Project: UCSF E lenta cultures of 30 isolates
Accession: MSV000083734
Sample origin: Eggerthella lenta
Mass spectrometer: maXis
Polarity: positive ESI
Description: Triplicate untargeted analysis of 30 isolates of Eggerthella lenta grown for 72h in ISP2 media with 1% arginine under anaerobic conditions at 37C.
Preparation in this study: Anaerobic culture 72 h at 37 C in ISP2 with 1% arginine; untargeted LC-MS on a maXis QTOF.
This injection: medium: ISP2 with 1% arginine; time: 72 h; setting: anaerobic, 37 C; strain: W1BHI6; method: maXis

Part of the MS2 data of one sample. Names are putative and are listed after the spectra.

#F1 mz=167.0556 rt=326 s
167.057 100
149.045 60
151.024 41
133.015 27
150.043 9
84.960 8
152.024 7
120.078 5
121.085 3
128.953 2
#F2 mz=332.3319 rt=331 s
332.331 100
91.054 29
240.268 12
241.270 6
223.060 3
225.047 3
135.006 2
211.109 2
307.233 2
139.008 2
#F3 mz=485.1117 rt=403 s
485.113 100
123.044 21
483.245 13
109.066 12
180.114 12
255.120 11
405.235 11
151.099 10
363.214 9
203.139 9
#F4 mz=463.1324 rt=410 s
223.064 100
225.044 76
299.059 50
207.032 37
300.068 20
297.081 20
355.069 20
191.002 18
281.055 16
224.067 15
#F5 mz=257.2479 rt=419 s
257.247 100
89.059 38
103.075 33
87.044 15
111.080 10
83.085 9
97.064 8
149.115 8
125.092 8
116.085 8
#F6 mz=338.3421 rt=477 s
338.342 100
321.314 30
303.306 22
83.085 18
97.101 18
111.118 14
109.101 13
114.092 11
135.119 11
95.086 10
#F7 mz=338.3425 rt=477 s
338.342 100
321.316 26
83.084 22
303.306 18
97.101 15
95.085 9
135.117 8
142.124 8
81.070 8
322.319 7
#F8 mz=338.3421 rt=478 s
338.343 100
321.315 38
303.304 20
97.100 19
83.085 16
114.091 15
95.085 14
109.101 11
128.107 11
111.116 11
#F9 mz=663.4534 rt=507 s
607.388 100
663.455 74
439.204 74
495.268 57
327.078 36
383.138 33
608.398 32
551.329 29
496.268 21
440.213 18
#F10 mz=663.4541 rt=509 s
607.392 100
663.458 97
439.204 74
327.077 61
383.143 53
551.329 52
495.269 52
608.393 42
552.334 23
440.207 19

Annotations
F1 (167.0556): The ion is C5H11O6+. Another ion of the same compound would help confirm this.
Peak assignments: 167.057 = C5H11O6+ (precursor) | 151.024 = C4H7O6+ (loss of CH4) | 149.045 = C5H9O5+ (loss of H2O)
F2 (332.3319): The ion is C23H42N+. Estimated probability 0.99.
Peak assignments: 332.331 = C23H42N+ (precursor) | 240.268 = C16H34N+ (loss of C7H8) | 91.054 = C7H7+
F3 (485.1117): The ion is C23H21F3N2NaO3S+. Another ion of the same compound would help confirm this. Estimated probability 0.92.
Peak assignments: 485.113 = C23H21F3N2NaO3S+ (precursor) | 180.114 = C11H16O2+• | 151.099 = C9H13NO+• | 109.066 = C4H10FO2+
F4 (463.1324): The ion is C23H22F3N2O3S+.
Peak assignments: 355.069 = C19H10F3N2O2+ | 297.081 = C20H10FN2+
F5 (257.2479): The ion is C16H33O2+. Estimated probability 1.00.
Peak assignments: 257.247 = C16H33O2+ (precursor) | 111.080 = C7H11O+ | 103.075 = C5H11O2+ | 97.064 = C6H9O+ | 87.044 = C4H7O2+ | 83.085 = C6H11+
Candidates for C16H32O2 [M+H]+, with the chance of each: Methyl pentadecanoate, CCCCCCCCCCCCCCC(=O)OC: 0.24 | Palmitic acid, CCCCCCCCCCCCCCCC(=O)O: 0.04 | Ethyl myristate, CCCCCCCCCCCCCC(=O)OCC: 0.04 | other: 0.68
F6 (338.3421): Likely formula C22H43NO ([M+H]+, ion C22H44NO+). Estimated probability 0.96.
Peak assignments: 338.342 = C22H44NO+ (precursor) | 321.314 = C22H41O+ (loss of NH3) | 303.306 = C22H39+ (loss of H2O + NH3) | 114.092 = C6H12NO+ | 109.101 = C8H13+ | 97.101 = C7H13+ | 95.086 = C7H11+ | 83.085 = C6H11+
F7 (338.3425): Likely formula C22H43NO ([M+H]+, ion C22H44NO+). Estimated probability 0.96.
Peak assignments: 338.342 = C22H44NO+ (precursor) | 321.316 = C22H41O+ (loss of NH3) | 303.306 = C22H39+ (loss of H2O + NH3) | 135.117 = C10H15+ | 97.101 = C7H13+ | 95.085 = C7H11+ | 81.070 = C6H9+
F8 (338.3421): Likely formula C22H43NO ([M+H]+, ion C22H44NO+). Class: Fatty Acyls. Estimated probability 0.96.
Peak assignments: 338.343 = C22H44NO+ (precursor) | 321.315 = C22H41O+ (loss of NH3) | 303.304 = C22H39+ (loss of H2O + NH3) | 128.107 = C7H14NO+ | 114.091 = C6H12NO+ | 109.101 = C8H13+ | 95.085 = C7H11+
F9 (663.4534): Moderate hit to Tris(2,4-di-tert-butylphenyl)phosphate, CC(C)(C)c1ccc(OP(=O)(Oc2ccc(C(C)(C)C)cc2C(C)(C)C)Oc2ccc(C(C)(C)C)cc2C(C)(C)C)c(C(C)(C)C)c1; C42H63O4P as [M+H]+. The formula is firmer than the structure.
Peak assignments: 663.455 = C42H64O4P+ (precursor) | 608.398 = C38H57O4P+• | 607.388 = C38H56O4P+ (loss of C4H8) | 551.329 = C34H48O4P+ | 495.268 = C30H40O4P+ | 440.213 = C26H33O4P+• | 439.204 = C26H32O4P+ | 327.078 = C18H16O4P+
F10 (663.4541): C42H63O4P, [M+H]+: Tris(2,4-di-tert-butylphenyl)phosphate or an isomer (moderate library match). CC(C)(C)c1ccc(OP(=O)(Oc2ccc(C(C)(C)C)cc2C(C)(C)C)Oc2ccc(C(C)(C)C)cc2C(C)(C)C)c(C(C)(C)C)c1.
Peak assignments: 663.458 = C42H64O4P+ (precursor) | 607.392 = C38H56O4P+ (loss of C4H8) | 551.329 = C34H48O4P+ | 495.269 = C30H40O4P+ | 439.204 = C26H32O4P+ | 383.143 = C22H24O4P+ | 327.077 = C18H16O4P+
